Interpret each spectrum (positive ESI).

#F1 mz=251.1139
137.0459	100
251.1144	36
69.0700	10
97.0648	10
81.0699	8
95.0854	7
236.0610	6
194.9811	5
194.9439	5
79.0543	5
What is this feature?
Likely formula C11H14N4O3 ([M+H]+, ion C11H15N4O3+). Estimated probability 0.72. Retention 1.0 min.
Assigned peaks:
69.0700: C5H9+
79.0543: C6H7+
81.0699: C6H9+
95.0854: C7H11+
97.0648: C6H9O+
137.0459: C5H5N4O+
251.1144: C11H15N4O3+ (precursor)

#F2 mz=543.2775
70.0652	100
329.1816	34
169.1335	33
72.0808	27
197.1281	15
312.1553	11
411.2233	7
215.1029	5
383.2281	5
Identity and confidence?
Likely formula C23H38N6O9 ([M+H]+, ion C23H39N6O9+). Class: Polypeptides. Estimated probability 0.99. Retention 1.4 min.
Assigned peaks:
70.0652: C4H8N+
72.0808: C4H10N+
169.1335: C9H17N2O+
197.1281: C10H17N2O2+
215.1029: C9H15N2O4+
312.1553: C14H22N3O5+
411.2233: C19H31N4O6+
Candidates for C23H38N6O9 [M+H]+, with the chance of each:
0.20 CC(C)C(N)C(=O)NC(CC(=O)O)C(=O)N1CCCC1C(=O)NC(C(=O)NC(CC(N)=O)C(=O)O)C(C)C (in silico)
0.80 something else

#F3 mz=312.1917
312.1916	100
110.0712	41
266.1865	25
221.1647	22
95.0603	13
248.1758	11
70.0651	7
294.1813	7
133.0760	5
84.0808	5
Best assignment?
Likely formula C15H25N3O4 ([M+H]+, ion C15H26N3O4+). Class: Carboxylic acids and derivatives. Estimated probability 0.91. Retention 2.0 min.
Assigned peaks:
70.0651: C4H8N+
84.0808: C5H10N+
95.0603: C5H7N2+
110.0712: C5H8N3+
133.0760: C8H9N2+
221.1647: C13H21N2O+ loss of C2H5NO3
248.1758: C14H22N3O+ loss of CH2O2 + H2O
266.1865: C14H24N3O2+ loss of CH2O2
294.1813: C15H24N3O3+ loss of H2O
312.1916: C15H26N3O4+ (precursor)
Candidates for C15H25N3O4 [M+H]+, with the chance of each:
0.29 CCCCCC1OC(O)CC1n1cnc(CC(N)C(=O)O)c1
0.04 O=C(CCCCCCCCO)NC(Cc1cnc[nH]1)C(=O)O (in silico)
0.67 something else

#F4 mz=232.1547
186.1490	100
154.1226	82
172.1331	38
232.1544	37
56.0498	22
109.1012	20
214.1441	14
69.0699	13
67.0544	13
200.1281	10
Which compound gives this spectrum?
Composition C11H22NO4+; not identified further. Class: Carboxylic acids and derivatives. Estimated probability 0.99. Retention 2.3 min.
Assigned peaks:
56.0498: C3H6N+
67.0544: C5H7+
69.0699: C5H9+
109.1012: C8H13+
154.1226: C9H16NO+ loss of C2H6O3
172.1331: C9H18NO2+ loss of C2H4O2
186.1490: C10H20NO2+ loss of CH2O2
200.1281: C10H18NO3+ loss of CH4O
214.1441: C11H20NO3+ loss of H2O
232.1544: C11H22NO4+ (precursor)

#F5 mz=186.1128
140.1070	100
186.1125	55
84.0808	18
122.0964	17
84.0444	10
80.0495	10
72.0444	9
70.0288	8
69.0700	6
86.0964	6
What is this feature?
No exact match. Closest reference: 2-methyl-2-(piperidin-1-yl)propanoic acid, CC(C)(C(=O)O)N1CCCCC1 ([M+H]+ 172.1332), shifted by +13.9793 (+O -H2). So [M+H]+ of C9H15NO3. Treat the relationship as a lead only. Retention 2.3 min.
Assigned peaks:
69.0700: C5H9+
70.0288: C3H4NO+
72.0444: C3H6NO+
84.0444: C4H6NO+
84.0808: C5H10N+
86.0964: C5H12N+
140.1070: C8H14NO+ loss of CH2O2
186.1125: C9H16NO3+ (precursor)

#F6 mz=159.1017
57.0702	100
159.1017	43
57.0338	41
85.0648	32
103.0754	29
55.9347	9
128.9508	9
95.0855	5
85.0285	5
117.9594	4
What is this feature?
Composition C8H15O3+; not identified further. Estimated probability 0.99. Retention 2.3 min.
Assigned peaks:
57.0338: C3H5O+
57.0702: C4H9+
85.0285: C4H5O2+ loss of C4H10O
85.0648: C5H9O+ loss of C3H6O2
95.0855: C7H11+ loss of CH2O2 + H2O
103.0754: C5H11O2+ loss of C3H4O
159.1017: C8H15O3+ (precursor)
Candidates, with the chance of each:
0.18 3-oxopropyl 3-methylbutanoate, CC(C)CC(=O)OCCC=O as [M+H]+
0.07 3-(3-methylbutyryl)-glycerol, CC(C)CC(=O)OCC(O)CO as [M+H-H2O]+
0.05 pentanoic acid 2,3-dihydroxy-propyl ester, CCCCC(=O)OCC(O)CO as [M+H-H2O]+
0.70 something else

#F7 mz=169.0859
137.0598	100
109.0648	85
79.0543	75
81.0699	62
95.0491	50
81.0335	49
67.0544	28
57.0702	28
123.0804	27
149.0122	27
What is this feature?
Composition C9H13O3+; not identified further. Estimated probability 1.00. Retention 2.3 min.
Assigned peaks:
57.0702: C4H9+
67.0544: C5H7+
79.0543: C6H7+ loss of C3H6O3
81.0335: C5H5O+ loss of C4H8O2
81.0699: C6H9+ loss of C3H4O3
95.0491: C6H7O+ loss of C3H6O2
109.0648: C7H9O+ loss of C2H4O2
123.0804: C8H11O+ loss of CH2O2
137.0598: C8H9O2+ loss of CH4O

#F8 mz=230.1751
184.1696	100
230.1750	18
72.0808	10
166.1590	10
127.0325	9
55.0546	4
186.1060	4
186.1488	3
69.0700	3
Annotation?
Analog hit: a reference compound | CC(C)CC(NCCCCCC(=O)O)C(=O)O | [M+H]+ | delta -15.9949 | -O. So [M+H]+ of C12H23NO3. The formula is firmer than the structure. Retention 2.3 min.
Assigned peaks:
69.0700: C5H9+
166.1590: C11H20N+ loss of CH2O2 + H2O
184.1696: C11H22NO+ loss of CH2O2
230.1750: C12H24NO3+ (precursor)

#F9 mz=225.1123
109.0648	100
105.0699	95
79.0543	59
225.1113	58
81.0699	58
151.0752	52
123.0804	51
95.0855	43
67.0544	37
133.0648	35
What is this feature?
Composition C12H17O4+; not identified further. Estimated probability 0.99. Retention 2.3 min.
Assigned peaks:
67.0544: C5H7+
79.0543: C6H7+
81.0699: C6H9+
95.0855: C7H11+
105.0699: C8H9+
109.0648: C7H9O+
123.0804: C8H11O+
133.0648: C9H9O+ loss of C3H8O3
151.0752: C9H11O2+ loss of C3H6O2
225.1113: C12H17O4+ (precursor)

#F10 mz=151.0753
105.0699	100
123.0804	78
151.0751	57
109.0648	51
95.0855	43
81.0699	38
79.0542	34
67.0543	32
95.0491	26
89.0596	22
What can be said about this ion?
Composition C9H11O2+; not identified further. Estimated probability 1.00. Retention 2.3 min.
Assigned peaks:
67.0543: C5H7+ loss of C4H4O2
79.0542: C6H7+ loss of C3H4O2
81.0699: C6H9+ loss of C3H2O2
95.0491: C6H7O+ loss of C3H4O
95.0855: C7H11+ loss of C2O2
105.0699: C8H9+ loss of CH2O2
109.0648: C7H9O+ loss of C2H2O
123.0804: C8H11O+ loss of CO
151.0751: C9H11O2+ (precursor)

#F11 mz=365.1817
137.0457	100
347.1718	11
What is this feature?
Likely formula C17H24N4O5 ([M+H]+, ion C17H25N4O5+). Class: Purine nucleosides. Estimated probability 0.94. Retention 2.3 min.
Assigned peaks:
137.0457: C5H5N4O+
347.1718: C17H23N4O4+ loss of H2O

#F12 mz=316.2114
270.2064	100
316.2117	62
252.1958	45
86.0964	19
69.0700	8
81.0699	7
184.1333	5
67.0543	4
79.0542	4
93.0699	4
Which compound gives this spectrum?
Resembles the [M+H]+ spectrum of a known compound (CC(C)CC(NCCCCCC(=O)O)C(=O)O, m/z 246.1700); the precursor differs by +C4H6O. Likely C16H29NO5, observed as [M+H]+. The formula is firmer than the structure. Retention 2.4 min.
Assigned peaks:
69.0700: C5H9+
86.0964: C5H12N+
184.1333: C10H18NO2+
252.1958: C15H26NO2+ loss of CH2O2 + H2O
270.2064: C15H28NO3+ loss of CH2O2
316.2117: C16H30NO5+ (precursor)

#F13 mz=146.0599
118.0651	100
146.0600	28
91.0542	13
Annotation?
Composition C9H8NO+; not identified further. Estimated probability 1.00. Retention 2.4 min.
Assigned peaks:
91.0542: C7H7+ loss of C2HNO
118.0651: C8H8N+ loss of CO
146.0600: C9H8NO+ (precursor)

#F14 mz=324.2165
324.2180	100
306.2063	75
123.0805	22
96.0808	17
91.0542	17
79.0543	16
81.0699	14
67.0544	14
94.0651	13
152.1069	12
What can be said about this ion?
Composition C18H30NO4+; not identified further. Estimated probability 0.99. Retention 2.4 min.
Assigned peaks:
67.0544: C5H7+
79.0543: C6H7+
81.0699: C6H9+
91.0542: C7H7+
94.0651: C6H8N+
96.0808: C6H10N+
123.0805: C8H11O+
152.1069: C9H14NO+
306.2063: C18H28NO3+ loss of H2O
324.2180: C18H30NO4+ (precursor)

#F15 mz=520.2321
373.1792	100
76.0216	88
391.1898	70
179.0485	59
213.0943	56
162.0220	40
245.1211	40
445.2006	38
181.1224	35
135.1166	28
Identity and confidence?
Likely formula C22H37N3O9S ([M+H]+, ion C22H38N3O9S+). Class: Carboxylic acids and derivatives. Estimated probability 0.95. Retention 2.4 min.
Assigned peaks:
76.0216: C2H6NS+
135.1166: C10H15+
162.0220: C5H8NO3S+
181.1224: C11H17O2+
213.0943: C11H17O2S+
245.1211: C12H21O3S+
373.1792: C17H29N2O5S+
391.1898: C17H31N2O6S+
445.2006: C20H33N2O7S+ loss of C2H5NO2

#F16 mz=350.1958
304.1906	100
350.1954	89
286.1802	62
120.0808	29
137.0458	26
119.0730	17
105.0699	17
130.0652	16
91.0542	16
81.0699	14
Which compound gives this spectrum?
Likely formula C19H27NO5 ([M+H]+, ion C19H28NO5+). Estimated probability 0.86. Retention 2.4 min.
Assigned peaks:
81.0699: C6H9+
91.0542: C7H7+
105.0699: C8H9+
119.0730: C8H9N+•
120.0808: C8H10N+
130.0652: C9H8N+
286.1802: C18H24NO2+ loss of CH2O2 + H2O
304.1906: C18H26NO3+ loss of CH2O2
350.1954: C19H28NO5+ (precursor)

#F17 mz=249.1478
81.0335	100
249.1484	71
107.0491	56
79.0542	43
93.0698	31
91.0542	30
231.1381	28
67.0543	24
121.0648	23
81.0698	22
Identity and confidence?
Composition C15H21O3+; not identified further. Estimated probability 1.00. Retention 2.4 min.
Assigned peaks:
67.0543: C5H7+
79.0542: C6H7+
81.0335: C5H5O+
81.0698: C6H9+
91.0542: C7H7+
93.0698: C7H9+
107.0491: C7H7O+
121.0648: C8H9O+
231.1381: C15H19O2+ loss of H2O
249.1484: C15H21O3+ (precursor)

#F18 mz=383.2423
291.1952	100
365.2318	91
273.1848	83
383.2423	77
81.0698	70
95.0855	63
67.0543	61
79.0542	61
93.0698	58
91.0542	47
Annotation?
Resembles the [M+H-H2O]+ spectrum of alprostadil (CCCCCC(O)C=CC1C(O)CC(=O)C1CCCCCCC(=O)O, m/z 337.2373); the precursor differs by +CH2O2. That gives C21H35O6+. The scaffold is a hypothesis. Retention 2.5 min.
Assigned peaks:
67.0543: C5H7+
79.0542: C6H7+
81.0698: C6H9+
91.0542: C7H7+
93.0698: C7H9+
95.0855: C7H11+
365.2318: C21H33O5+ loss of H2O
383.2423: C21H35O6+ (precursor)

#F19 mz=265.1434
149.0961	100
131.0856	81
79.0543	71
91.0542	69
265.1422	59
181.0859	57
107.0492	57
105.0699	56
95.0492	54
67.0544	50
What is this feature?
Composition C15H21O4+; not identified further. Estimated probability 0.99. Retention 2.5 min.
Assigned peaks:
67.0544: C5H7+
79.0543: C6H7+
91.0542: C7H7+
95.0492: C6H7O+
105.0699: C8H9+
107.0492: C7H7O+
131.0856: C10H11+
149.0961: C10H13O+
181.0859: C10H13O3+ loss of C5H8O
265.1422: C15H21O4+ (precursor)

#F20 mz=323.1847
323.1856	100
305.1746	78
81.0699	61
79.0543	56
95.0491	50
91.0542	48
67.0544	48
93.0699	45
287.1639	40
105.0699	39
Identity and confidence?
Composition C18H27O5+; not identified further. Estimated probability 0.99. Retention 2.5 min.
Assigned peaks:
67.0544: C5H7+
79.0543: C6H7+
81.0699: C6H9+
91.0542: C7H7+
93.0699: C7H9+
95.0491: C6H7O+
105.0699: C8H9+
287.1639: C18H23O3+ loss of 2 H2O
305.1746: C18H25O4+ loss of H2O
323.1856: C18H27O5+ (precursor)

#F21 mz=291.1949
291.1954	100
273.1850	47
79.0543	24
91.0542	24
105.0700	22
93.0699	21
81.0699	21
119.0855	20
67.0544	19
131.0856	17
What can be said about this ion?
Level 3: related to the [M+H-H2O]+ ion of Prostaglandin A1, CCCCCC(O)C=CC1C=CC(=O)C1CCCCCCC(=O)O, with -C2H4 (-28.0313 Da). Ion formula C18H27O3+. Treat the relationship as a lead only. May be an in-source fragment of F18. Retention 2.5 min.
Assigned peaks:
67.0544: C5H7+
79.0543: C6H7+
81.0699: C6H9+
91.0542: C7H7+
93.0699: C7H9+
105.0700: C8H9+
119.0855: C9H11+
131.0856: C10H11+
273.1850: C18H25O2+ loss of H2O
291.1954: C18H27O3+ (precursor)

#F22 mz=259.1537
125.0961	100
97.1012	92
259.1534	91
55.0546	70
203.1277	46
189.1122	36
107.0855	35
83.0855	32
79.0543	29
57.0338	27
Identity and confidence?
Likely formula C13H22O5 ([M+H]+, ion C13H23O5+). Estimated probability 0.86. Retention 2.5 min.
Assigned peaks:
55.0546: C4H7+
57.0338: C3H5O+
79.0543: C6H7+
83.0855: C6H11+
97.1012: C7H13+
107.0855: C8H11+
125.0961: C8H13O+
189.1122: C9H17O4+ loss of C4H6O
203.1277: C10H19O4+ loss of C3H4O
259.1534: C13H23O5+ (precursor)
Candidates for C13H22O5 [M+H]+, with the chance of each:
0.05 COC(=O)CCCCCCCC(=O)OCC1CO1 (in silico)
0.04 9-[(3-methyloxiran-2-yl)methoxy]-9-oxononanoic acid, CC1OC1COC(=O)CCCCCCCC(=O)O
0.03 10-(oxiran-2-ylmethoxy)-10-oxodecanoic acid, O=C(O)CCCCCCCCC(=O)OCC1CO1
0.88 something else

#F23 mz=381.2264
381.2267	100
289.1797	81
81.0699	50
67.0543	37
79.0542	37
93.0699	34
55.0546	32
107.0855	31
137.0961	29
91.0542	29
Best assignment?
Tentative composition C21H33O6+. Estimated probability 0.53. Retention 2.5 min.
Assigned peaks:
55.0546: C4H7+
67.0543: C5H7+
79.0542: C6H7+
81.0699: C6H9+
91.0542: C7H7+
93.0699: C7H9+
107.0855: C8H11+
137.0961: C9H13O+
289.1797: C18H25O3+ loss of C3H8O3
381.2267: C21H33O6+ (precursor)

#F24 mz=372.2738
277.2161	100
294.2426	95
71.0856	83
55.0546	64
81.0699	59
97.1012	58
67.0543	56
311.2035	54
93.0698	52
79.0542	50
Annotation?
Likely formula C20H37NO5 ([M+H]+, ion C20H38NO5+). Estimated probability 0.77. Retention 2.5 min.
Assigned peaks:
55.0546: C4H7+
67.0543: C5H7+
71.0856: C5H11+
79.0542: C6H7+
81.0699: C6H9+
93.0698: C7H9+
97.1012: C7H13+
277.2161: C18H29O2+ loss of C2H9NO3
294.2426: C18H32NO2+ loss of C2H6O3

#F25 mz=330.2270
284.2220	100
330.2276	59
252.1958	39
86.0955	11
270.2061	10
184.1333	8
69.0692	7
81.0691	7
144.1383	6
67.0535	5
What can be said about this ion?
Likely formula C17H31NO5 ([M+H]+, ion C17H32NO5+). Estimated probability 0.96. Retention 2.5 min.
Assigned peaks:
67.0535: C5H7+
69.0692: C5H9+
81.0691: C6H9+
86.0955: C5H12N+
144.1383: C8H18NO+
184.1333: C10H18NO2+
252.1958: C15H26NO2+ loss of C2H6O3
270.2061: C15H28NO3+ loss of C2H4O2
284.2220: C16H30NO3+ loss of CH2O2
330.2276: C17H32NO5+ (precursor)

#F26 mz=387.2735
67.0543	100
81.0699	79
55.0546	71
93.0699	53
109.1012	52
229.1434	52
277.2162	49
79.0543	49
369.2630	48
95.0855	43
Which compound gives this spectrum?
Likely formula C21H38O6 ([M+H]+, ion C21H39O6+). Estimated probability 0.89. Retention 2.5 min.
Assigned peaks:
55.0546: C4H7+
67.0543: C5H7+
79.0543: C6H7+
81.0699: C6H9+
93.0699: C7H9+
95.0855: C7H11+
109.1012: C8H13+
229.1434: C12H21O4+
277.2162: C18H29O2+
369.2630: C21H37O5+ loss of H2O

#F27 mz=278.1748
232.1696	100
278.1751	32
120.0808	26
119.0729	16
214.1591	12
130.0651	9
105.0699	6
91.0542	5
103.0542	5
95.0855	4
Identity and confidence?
Likely formula C16H23NO3 ([M+H]+, ion C16H24NO3+). Class: Carboxylic acids and derivatives. Estimated probability 0.98. Retention 2.6 min.
Assigned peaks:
91.0542: C7H7+
95.0855: C7H11+
103.0542: C8H7+
105.0699: C8H9+
119.0729: C8H9N+•
120.0808: C8H10N+
130.0651: C9H8N+
214.1591: C15H20N+ loss of CH2O2 + H2O
232.1696: C15H22NO+ loss of CH2O2
278.1751: C16H24NO3+ (precursor)
Candidates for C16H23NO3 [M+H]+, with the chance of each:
0.18 CCCCCC(=O)CNC(Cc1ccccc1)C(=O)O (in silico)
0.82 something else

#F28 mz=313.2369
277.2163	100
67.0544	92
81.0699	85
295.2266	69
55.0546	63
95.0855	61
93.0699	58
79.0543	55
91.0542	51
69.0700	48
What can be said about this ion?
Composition C18H33O4+; not identified further. Estimated probability 1.00. Retention 2.6 min.
Assigned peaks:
55.0546: C4H7+
67.0544: C5H7+
69.0700: C5H9+
79.0543: C6H7+
81.0699: C6H9+
91.0542: C7H7+
93.0699: C7H9+
95.0855: C7H11+
277.2163: C18H29O2+ loss of 2 H2O
295.2266: C18H31O3+ loss of H2O
Candidates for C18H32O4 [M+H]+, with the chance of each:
0.08 CCCCCC(=O)CCCC(=O)CCCCCCCC(=O)O (in silico)
0.92 something else

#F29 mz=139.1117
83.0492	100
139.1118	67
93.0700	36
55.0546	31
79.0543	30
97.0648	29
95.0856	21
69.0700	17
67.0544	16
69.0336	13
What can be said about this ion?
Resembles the [M+H]+ spectrum of Perillaldehyde (C=C(C)C1CC=C(C=O)CC1, m/z 151.1117); the precursor differs by -C. Formula C9H14O, [M+H]+. The scaffold is a hypothesis. Retention 2.6 min.
Assigned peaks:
55.0546: C4H7+ loss of C5H8O
67.0544: C5H7+ loss of C4H8O
69.0336: C4H5O+ loss of C5H10
69.0700: C5H9+ loss of C4H6O
79.0543: C6H7+ loss of C3H8O
83.0492: C5H7O+ loss of C4H8
93.0700: C7H9+ loss of C2H6O
95.0856: C7H11+ loss of C2H4O
97.0648: C6H9O+ loss of C3H6
139.1118: C9H15O+ (precursor)

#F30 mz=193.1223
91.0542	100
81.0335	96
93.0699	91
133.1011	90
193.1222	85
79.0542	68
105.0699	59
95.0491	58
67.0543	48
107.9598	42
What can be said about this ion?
Composition C12H17O2+; not identified further. Estimated probability 1.00. Retention 2.7 min.
Assigned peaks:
67.0543: C5H7+
79.0542: C6H7+
81.0335: C5H5O+
91.0542: C7H7+
93.0699: C7H9+
95.0491: C6H7O+ loss of C6H10O
105.0699: C8H9+ loss of C4H8O2
133.1011: C10H13+ loss of C2H4O2
193.1222: C12H17O2+ (precursor)

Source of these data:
Sample origin: Mus musculus
Mass spectrometer: Q Exactive
Preparation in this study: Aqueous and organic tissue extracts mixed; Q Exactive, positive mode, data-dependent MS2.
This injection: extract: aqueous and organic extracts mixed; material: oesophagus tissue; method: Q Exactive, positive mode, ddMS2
Study: Mice GIMap Oesophagus Positive
